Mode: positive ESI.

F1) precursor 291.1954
strong (>30%): 99.0440 [C5H7O2+] 109.1011 [C8H13+] 119.0855 [C9H11+] 133.1011 [C10H13+] 135.0803 [C9H11O+] 137.0960 [C9H13O+] 145.1011 [C11H13+] 147.1168 [C11H15+] 163.1117 [C11H15O+] 273.1847 [C18H25O2+ (H2O lost)] 291.1953 [precursor]
medium (5-30%): 81.0700 [C6H9+] 91.0541 [C7H7+] 93.0699 [C7H9+] 95.0490 [C6H7O+] 95.0855 [C7H11+] 105.0699 [C8H9+] 107.0855 [C8H11+] 109.0647 [C7H9O+] 121.0647 [C8H9O+] 121.1011 [C9H13+] 123.0803 [C8H11O+] 131.0855 [C10H11+] 147.0804 [C10H11O+] 149.0960 [C10H13O+] 157.1010 [C12H13+] 159.1167 [C12H15+] 173.0961 [C12H13O+] 173.1326 [C13H17+] 175.1123 [C12H15O+] 187.1115 [C13H15O+] 197.1323 [C15H17+ (C3H10O3 lost)] 205.1222 [C13H17O2+ (C5H10O lost)] 215.1430 [C15H19O+ (C3H8O2 lost)] 233.1535 [C15H21O2+ (C3H6O lost)] 255.1733 [C18H23O+ (2 H2O lost)]
Annotation: Ion formula C18H27O3+; adduct and structure open. It comes off at 216 s.

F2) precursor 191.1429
strong (>30%): 133.1011 [C10H13+ (C3H6O lost)] 173.1324 [C13H17+ (H2O lost)] 191.1429 [precursor]
medium (5-30%): 91.0542 [C7H7+] 93.0700 [C7H9+ (C6H10O lost)] 105.0699 [C8H9+ (C5H10O lost)] 107.0855 [C8H11+ (C5H8O lost)] 109.0647 [C7H9O+ (C6H10 lost)] 119.0855 [C9H11+ (C4H8O lost)] 121.0647 [C8H9O+ (C5H10 lost)] 121.1011 [C9H13+ (C4H6O lost)] 131.0854 [C10H11+ (C3H8O lost)] 133.0648 [C9H9O+ (C4H10 lost)] 135.0803 [C9H11O+ (C4H8 lost)] 145.1011 [C11H13+ (C2H6O lost)] 147.1167 [C11H15+ (C2H4O lost)] 149.0960 [C10H13O+ (C3H6 lost)] 149.1325 [C11H17+ (C2H2O lost)] 163.1118 [C11H15O+ (C2H4 lost)] 173.0962
weak (<5%): 79.0545 81.0701 95.0490 [C6H7O+ (C7H12 lost)] 95.0853 103.0544 109.1012 117.0698 [C9H9+ (C4H10O lost)] 129.0698 131.0491 135.1167 147.0801 148.0885 158.1090 163.0754
Annotation: Ion formula C13H19O+; adduct and structure open. It comes off at 222 s.

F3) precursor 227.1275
strong (>30%): 85.0649 [C5H9O+] 93.0699 [C7H9+] 95.0490 [C6H7O+] 99.0440 [C5H7O2+] 105.0697 [C8H9+] 107.0855 [C8H11+] 109.0649 [C7H9O+] 109.1012 [C8H13+] 119.0853 [C9H11+] 121.0648 [C8H9O+] 121.1011 [C9H13+] 123.0804 [C8H11O+] 125.0961 [C8H13O+] 137.0960 [C9H13O+ (C3H6O3 lost)] 145.1010 [C11H13+ (CH6O4 lost)] 149.0962 [C10H13O+ (C2H6O3 lost)] 163.1117 [C11H15O+ (CH2O2 + H2O lost)] 167.1065 [C10H15O2+ (C2H4O2 lost)] 173.0962 [C12H13O+ (3 H2O lost)] 183.1015 [C10H15O3+ (C2H4O lost)] 191.1066 [C12H15O2+ (2 H2O lost)] 209.1172 [C12H17O3+ (H2O lost)] 227.1264 [precursor]
medium (5-30%): 81.0700 [C6H9+] 83.0493 [C5H7O+] 95.0857 [C7H11+] 97.0651 [C6H9O+] 97.1012 [C7H13+] 113.0595 [C6H9O2+] 131.0855 [C10H11+ (C2H8O4 lost)] 135.0803 [C9H11O+ (C3H8O3 lost)] 135.1168 [C10H15+ (C2H4O4 lost)] 147.1169 [C11H15+ (CH4O4 lost)] 151.1118 [C10H15O+ (C2H4O3 lost)] 165.0910 [C10H13O2+ (C2H6O2 lost)] 181.1224 [C11H17O2+ (CH2O2 lost)]
Annotation: Ion formula C12H19O4+; adduct and structure open. Possibly formed in the source. It comes off at 220 s.

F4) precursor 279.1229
strong (>30%): 149.0961 [C10H13O+] 159.1168 [C12H15+] 187.1117 [C13H15O+ (C2H4O4 lost)] 205.1223 [C13H17O2+ (C2H2O3 lost)] 233.1172 [C14H17O3+ (CH2O2 lost)] 279.1227 [precursor]
medium (5-30%): 97.0284 [C5H5O2+] 109.0648 [C7H9O+] 131.0855 [C10H11+] 137.0960 [C9H13O+] 145.0647 [C10H9O+] 169.1010 [C13H13+] 215.1068 [C14H15O2+ (CH2O2 + H2O lost)] 261.1121 [C15H17O4+ (H2O lost)]
weak (<5%): 81.0699 [C6H9+] 91.0541 93.0698 95.0854 99.0440 105.0698 107.0855 111.0803 117.0697 119.0855 121.1011 129.0698 133.1011 135.0805 135.1170 143.0337 [C6H7O4+] 145.1010 149.1322 161.0962 175.1117 177.1274 243.1012
Annotation: Ion formula C15H19O5+; adduct and structure open. It comes off at 217 s.

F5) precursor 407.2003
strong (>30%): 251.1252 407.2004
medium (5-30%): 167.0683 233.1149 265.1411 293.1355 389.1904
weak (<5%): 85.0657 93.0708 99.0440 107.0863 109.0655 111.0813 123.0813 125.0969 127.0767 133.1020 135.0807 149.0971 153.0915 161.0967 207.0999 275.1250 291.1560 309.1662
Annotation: No annotation. It comes off at 220 s.

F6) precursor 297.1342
strong (>30%): 149.0960 [C10H13O+] 159.1168 [C12H15+] 233.1172 [C14H17O3+ (CH2O2 + H2O lost)] 279.1226 [C15H19O5+ (H2O lost)]
medium (5-30%): 137.0960 [C9H13O+] 169.1011 [C13H13+] 187.1116 [C13H15O+] 205.1222 [C13H17O2+ (C2H4O4 lost)] 215.1067 [C14H15O2+ (CH6O4 lost)] 251.1276 [C14H19O4+ (CH2O2 lost)] 261.1119 [C15H17O4+ (2 H2O lost)] 297.1328 [precursor]
weak (<5%): 81.0699 97.0283 111.0804 121.1012 129.0699 131.0854 [C10H11+] 143.0338 143.0854 145.0646 169.0859 197.0965
Annotation: Ion formula C15H21O6+; adduct and structure open. It comes off at 217 s.

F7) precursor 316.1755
strong (>30%): 88.0393 [C3H6NO2+] 141.0909 [C8H13O2+]
medium (5-30%): 97.0648 [C6H9O+] 99.0440 [C5H7O2+] 115.0753 [C6H11O2+]
weak (<5%): 106.0498 255.1590 316.1764 [precursor]
Annotation: Level 4: C15H26NO6+. It comes off at 214 s.

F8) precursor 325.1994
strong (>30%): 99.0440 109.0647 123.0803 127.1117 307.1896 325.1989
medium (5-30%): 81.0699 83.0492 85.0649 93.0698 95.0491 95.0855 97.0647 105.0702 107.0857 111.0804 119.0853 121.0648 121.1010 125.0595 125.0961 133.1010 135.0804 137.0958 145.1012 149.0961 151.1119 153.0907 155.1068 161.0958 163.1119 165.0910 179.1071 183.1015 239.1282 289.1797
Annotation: Not annotated. It comes off at 219 s.

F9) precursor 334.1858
strong (>30%): 88.0394 [C3H6NO2+] 115.0753 [C6H11O2+] 159.1016 [C8H15O3+]
medium (5-30%): 97.0647 [C6H9O+] 99.0439 [C5H7O2+] 141.0910 [C8H13O2+] 202.1070 [C9H16NO4+]
weak (<5%): 79.0542 83.0492 [C5H7O+] 101.0596 [C5H9O2+] 105.0697 [C8H9+] 109.0650 [C7H9O+] 146.8591 273.1700 [C14H25O5+ (CH3NO2 lost)] 316.1751
Annotation: C15H28NO7+; most likely C15H27NO7 as [M+H]+. No structure assigned. It comes off at 214 s.

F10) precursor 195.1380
strong (>30%): 81.0700 [C6H9+] 85.0649 [C5H9O+] 93.0698 [C7H9+] 95.0854 [C7H11+] 101.0596 [C5H9O2+ (C7H10 lost)] 107.0855 [C8H11+ (C4H8O2 lost)] 109.0647 [C7H9O+ (C5H10O lost)] 121.1011 [C9H13+ (C3H6O2 lost)] 135.0804 [C9H11O+ (C3H8O lost)] 135.1167 [C10H15+ (C2H4O2 lost)] 137.0959 [C9H13O+ (C3H6O lost)] 149.0960 [C10H13O+ (C2H6O lost)] 149.1325 [C11H17+ (CH2O2 lost)] 159.1169 [C12H15+ (2 H2O lost)] 177.0911 177.1273 [C12H17O+ (H2O lost)] 195.1376 [precursor]
medium (5-30%): 79.0545 [C6H7+] 83.0492 [C5H7O+] 91.0542 [C7H7+] 95.0491 [C6H7O+] 97.0649 [C6H9O+ (C6H10O lost)] 105.0701 [C8H9+ (C4H10O2 lost)] 107.0489 [C7H7O+ (C5H12O lost)] 109.1011 [C8H13+ (C4H6O2 lost)] 111.0804 [C7H11O+ (C5H8O lost)] 119.0855 [C9H11+ (C3H8O2 lost)] 121.0647 [C8H9O+ (C4H10O lost)] 123.0799 [C8H11O+ (C4H8O lost)] 131.0856 [C10H11+ (C2H8O2 lost)] 133.1010 [C10H13+ (C2H6O2 lost)] 149.0593 151.1115 [C10H15O+ (C2H4O lost)] 153.0906 [C9H13O2+ (C3H6 lost)] 153.1276 [C10H17O+ (C2H2O lost)] 167.0704
Annotation: Ion formula C12H19O2+; adduct and structure open. It comes off at 210 s.

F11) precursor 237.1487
strong (>30%): 139.0752 [C8H11O2+ (C6H10O lost)] 151.0753 [C9H11O2+ (C5H10O lost)] 237.1480 [precursor]
medium (5-30%): 81.0700 [C6H9+] 93.0698 [C7H9+] 95.0855 [C7H11+] 99.0804 [C6H11O+] 105.0696 [C8H9+] 107.0856 [C8H11+] 109.0647 [C7H9O+] 109.1011 [C8H13+] 119.0855 [C9H11+] 121.0648 [C8H9O+] 121.1011 [C9H13+] 123.0804 [C8H11O+] 127.1116 [C8H15O+] 131.0853 [C10H11+] 133.1012 [C10H13+] 135.0802 [C9H11O+] 137.0596 [C8H9O2+] 149.0960 [C10H13O+ (C4H8O2 lost)] 155.1063 [C9H15O2+ (C5H6O lost)] 163.0750 [C10H11O2+ (C4H10O lost)] 173.1326 [C13H17+ (CH2O2 + H2O lost)] 177.0912 [C11H13O2+ (C3H8O lost)] 191.1427 [C13H19O+ (CH2O2 lost)] 201.1271 [C14H17O+ (2 H2O lost)] 219.1379 [C14H19O2+ (H2O lost)]
weak (<5%): 91.0543 [C7H7+] 95.0492 [C6H7O+] 99.0439 [C5H7O2+] 145.1015 [C11H13+ (C3H8O3 lost)] 151.1107 159.0798 159.1165 177.1274 [C12H17O+ (C2H4O2 lost)]
Annotation: Ion formula C14H21O3+; adduct and structure open. It comes off at 211 s.

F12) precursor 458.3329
strong (>30%): 89.0597 [C4H9O2+] 103.0753 [C5H11O2+] 147.1014 [C7H15O3+]
medium (5-30%): 87.0440 [C4H7O2+] 99.0439 [C5H7O2+] 101.0597 [C5H9O2+] 115.0751 [C6H11O2+] 117.0910 [C6H13O2+] 133.0857 [C6H13O3+] 161.1173 [C8H17O3+] 205.1426 [C10H21O4+] 441.3049 [C21H45O9+ (NH3 lost)]
weak (<5%): 81.0701 84.9431 85.0650 87.0807 [C5H11O+] 97.0648 107.0700 107.0857 109.0648 113.0600 119.0849 127.0753 143.1069 145.0858 [C7H13O3+] 149.0965 167.8770 175.1341 191.1278 [C9H19O4+] 216.9025 219.1594 [C11H23O4+] 281.1956
Annotation: C21H48NO9+; most likely C21H44O9 as [M+NH4]+. No structure assigned. Likely class: Organooxygen compounds. It comes off at 210 s.

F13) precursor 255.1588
strong (>30%): 141.0909 [C8H13O2+] 169.0858 [C9H13O3+ (C5H10O lost)]
medium (5-30%): 95.0855 [C7H11+] 99.0440 [C5H7O2+] 123.0803 [C8H11O+] 151.0753 [C9H11O2+] 209.1534 [C13H21O2+ (CH2O2 lost)] 255.1589 [precursor]
weak (<5%): 81.0701 [C6H9+] 85.0285 93.0698 97.0648 107.0853 109.0647 121.1012 135.1163 145.1011 151.1116 153.1275 181.0496 191.1425 209.0810 237.1465
Annotation: Ion formula C14H23O4+; adduct and structure open. It comes off at 209 s.

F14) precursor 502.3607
strong (>30%): 89.0597 [C4H9O2+] 103.0753 [C5H11O2+] 147.1014 [C7H15O3+]
medium (5-30%): 83.0492 [C5H7O+] 87.0441 [C4H7O2+] 99.0441 [C5H7O2+] 101.0596 [C5H9O2+] 133.0859 [C6H13O3+] 161.1171 [C8H17O3+] 191.1275 [C9H19O4+] 205.1430 [C10H21O4+] 385.2217 485.3302 [C23H49O10+ (NH3 lost)]
weak (<5%): 81.0694 85.0647 87.0806 [C5H11O+] 99.0806 109.0648 [C7H9O+] 115.0750 117.0905 [C6H13O2+] 123.0814 131.0704 133.1009 145.0870 205.1245 313.1997 325.1405 402.0058
Annotation: C23H52NO10+; most likely C23H48O10 as [M+NH4]+. No structure assigned. Likely class: Organooxygen compounds. It comes off at 214 s.

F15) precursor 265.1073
strong (>30%): 99.0442 [C5H7O2+] 121.1011 [C9H13+] 145.0647 [C10H9O+] 163.1118 [C11H15O+] 173.0598 [C11H9O2+ (C3H8O3 lost)] 181.1222 [C11H17O2+ (C3O3 lost)] 190.0625 [C11H10O3+•] 205.0859 [C12H13O3+ (C2H4O2 lost)] 217.0860 [C13H13O3+ (CH4O2 lost)] 247.1337
medium (5-30%): 81.0700 [C6H9+] 85.0285 [C4H5O2+] 93.0700 [C7H9+] 95.0490 [C6H7O+] 105.0697 [C8H9+] 107.0852 [C8H11+] 109.0649 [C7H9O+] 111.0803 [C7H11O+] 117.0696 [C9H9+] 119.0855 [C9H11+] 121.0646 [C8H9O+] 123.0802 [C8H11O+] 131.0857 [C10H11+] 133.1012 [C10H13+] 135.0806 [C9H11O+] 135.1166 [C10H15+] 145.1012 [C11H13+] 147.0799 [C10H11O+] 149.0960 [C10H13O+] 159.1172 [C12H15+] 161.0957 [C11H13O+] 187.1117 [C13H15O+ (CH2O4 lost)] 201.1271 205.1217 219.1382 229.1217
Annotation: Ion formula C14H17O5+; adduct and structure open. It comes off at 219 s.

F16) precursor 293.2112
strong (>30%): 105.0698 [C8H9+] 107.0855 [C8H11+] 123.0803 [C8H11O+] 125.0960 [C8H13O+] 127.1116 [C8H15O+] 147.1167 [C11H15+] 149.0960 [C10H13O+] 155.1066 [C9H15O2+] 189.1272 [C13H17O+] 275.2004 [C18H27O2+ (H2O lost)] 293.2110 [precursor]
medium (5-30%): 81.0700 [C6H9+] 85.0648 [C5H9O+] 93.0699 [C7H9+] 95.0855 [C7H11+] 99.0440 [C5H7O2+] 99.0804 [C6H11O+] 109.0648 [C7H9O+] 109.1011 [C8H13+] 119.0854 [C9H11+] 121.1011 [C9H13+] 131.0853 [C10H11+] 133.1010 [C10H13+] 135.0802 [C9H11O+] 135.1166 [C10H15+] 137.0959 [C9H13O+] 145.1010 [C11H13+] 151.1117 [C10H15O+] 159.1166 [C12H15+] 165.1273 [C11H17O+] 171.1166 175.1480 [C13H19+] 193.1586 [C13H21O+] 207.1379 [C13H19O2+ (C5H10O lost)] 217.1585 [C15H21O+ (C3H8O2 lost)] 257.1900 [C18H25O+ (2 H2O lost)]
Annotation: Ion formula C18H29O3+; adduct and structure open. It comes off at 222 s.

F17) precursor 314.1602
strong (>30%): 233.1173 [C14H17O3+ (CH7NO3 lost)] 279.1226 [C15H19O5+ (H2O + NH3 lost)] 297.1335 [C15H21O6+ (NH3 lost)]
medium (5-30%): 81.0701 [C6H9+] 97.0648 [C6H9O+] 97.1012 [C7H13+] 98.1045 125.0595 [C7H9O2+] 125.0960 [C8H13O+] 126.0632 126.0992 141.0913 [C8H13O2+] 149.0960 [C10H13O+] 153.0910 [C9H13O2+] 159.1167 [C12H15+] 187.1114 [C13H15O+] 189.1119 [C9H17O4+] 190.1152 205.1228 [C13H17O2+] 251.1276 [C14H19O4+ (CH5NO2 lost)] 296.1568
weak (<5%): 79.0543 [C6H7+] 83.0493 83.0856 [C6H11+] 84.0889 93.0702 98.0681 99.0439 107.0854 [C8H11+] 108.0890 136.0837 169.0853 [C9H13O3+] 173.0956 250.1532 261.1125 278.1463
Annotation: C15H24NO6+; most likely C15H20O6 as [M+NH4]+. No structure assigned. It comes off at 217 s.

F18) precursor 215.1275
strong (>30%): 123.0804 [C8H11O+ (C3H8O3 lost)] 151.0754 [C9H11O2+ (C2H8O2 lost)] 157.1012
medium (5-30%): 79.0545 [C6H7+] 81.0701 [C6H9+] 93.0700 [C7H9+] 95.0855 [C7H11+] 101.0233 [C4H5O3+] 105.0699 [C8H9+] 119.0854 [C9H11+ (C2H8O4 lost)] 131.0855 [C10H11+ (CH8O4 lost)] 133.0650 [C9H9O+ (C2H10O3 lost)] 142.0779 144.0572 145.1009 155.0853 159.0802 159.1169 169.0856 [C9H13O3+ (C2H6O lost)] 169.1014 171.1167 173.0964 173.1325 182.1090 187.1127 187.1478 197.1326 215.1269 [precursor]
weak (<5%): 107.0851 [C8H11+] 133.1012 135.0801 [C9H11O+ (C2H8O3 lost)] 141.0911 [C8H13O2+ (C3H6O2 lost)] 143.0852 [C11H11+ (H8O4 lost)] 187.0755 197.0966 197.1171
Annotation: C11H19O4+; most likely C11H18O4 as [M+H]+. No structure assigned. It comes off at 212 s.

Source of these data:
Study organism: Homo sapiens
Acquired on: Q Exactive
This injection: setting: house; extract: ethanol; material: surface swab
Dataset: Homechem LCMS data
Tags: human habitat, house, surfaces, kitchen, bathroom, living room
